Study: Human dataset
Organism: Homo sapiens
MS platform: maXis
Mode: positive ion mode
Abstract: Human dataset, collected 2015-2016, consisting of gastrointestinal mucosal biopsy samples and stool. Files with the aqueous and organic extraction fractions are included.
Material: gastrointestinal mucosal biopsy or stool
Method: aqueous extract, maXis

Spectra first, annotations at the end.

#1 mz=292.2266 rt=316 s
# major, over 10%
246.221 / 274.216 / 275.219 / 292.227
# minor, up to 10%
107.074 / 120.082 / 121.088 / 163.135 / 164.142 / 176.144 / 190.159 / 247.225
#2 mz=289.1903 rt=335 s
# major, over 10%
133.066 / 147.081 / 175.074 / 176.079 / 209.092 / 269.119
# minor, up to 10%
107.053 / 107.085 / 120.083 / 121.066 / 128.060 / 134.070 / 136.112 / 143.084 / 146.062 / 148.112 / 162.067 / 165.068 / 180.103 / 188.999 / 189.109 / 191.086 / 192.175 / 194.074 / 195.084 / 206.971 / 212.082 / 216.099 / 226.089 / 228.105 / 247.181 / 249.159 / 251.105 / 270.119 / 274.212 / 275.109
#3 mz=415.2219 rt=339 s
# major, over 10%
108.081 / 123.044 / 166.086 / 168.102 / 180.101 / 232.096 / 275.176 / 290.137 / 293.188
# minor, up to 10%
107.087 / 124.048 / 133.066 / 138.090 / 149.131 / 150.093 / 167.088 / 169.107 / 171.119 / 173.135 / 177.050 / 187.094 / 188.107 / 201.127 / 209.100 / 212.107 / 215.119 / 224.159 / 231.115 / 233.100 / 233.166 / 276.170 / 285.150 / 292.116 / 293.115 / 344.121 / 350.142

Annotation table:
1 (292.2266): Ion C18H30NO2+, likely [M+H]+ of C18H29NO2; structure open. Confidence 0.99.
Peaks:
292.227 = C18H30NO2+ precursor
274.216 = C18H28NO+ (H2O lost)
246.221 = C17H28N+ (CH2O2 lost)
176.144 = C12H18N+ (C6H12O2 lost)
163.135 = C11H17N+•
120.082 = C8H10N+ (C10H20O2 lost)
2 (289.1903): Ion C17H25N2O2+, likely [M+H]+ of C17H24N2O2; structure open. Confidence 0.93.
Peaks:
249.159 = C14H21N2O2+ (C3H4 lost)
247.181 = C15H23N2O+ (C2H2O lost)
192.175 = C13H22N+ (C4H3NO2 lost)
180.103 = C10H14NO2+ (C7H11N lost)
175.074 = C11H11O2+ (C6H14N2 lost)
148.112 = C10H14N+ (C7H11NO2 lost)
147.081 = C10H11O+ (C7H14N2O lost)
143.084 = C11H11+ (C6H14N2O2 lost)
136.112 = C9H14N+ (C8H11NO2 lost)
133.066 = C9H9O+ (C8H16N2O lost)
121.066 = C8H9O+ (C9H16N2O lost)
107.085 = C8H11+ (C9H14N2O2 lost)
3 (415.2219): The ion is C23H31N2O5+. Confidence 0.93.
Peaks:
290.137 = C16H20NO4+ (C7H11NO lost)
285.150 = C18H21O3+ (C5H10N2O2 lost)
275.176 = C16H23N2O2+ (C7H8O3 lost)
233.166 = C14H21N2O+ (C9H10O4 lost)
232.096 = C13H14NO3+ (C10H17NO2 lost)
188.107 = C12H14NO+
180.101 = C10H14NO2+
168.102 = C9H14NO2+
166.086 = C9H12NO2+
150.093 = C9H12NO+
133.066 = C9H9O+
123.044 = C7H7O2+
108.081 = C7H10N+
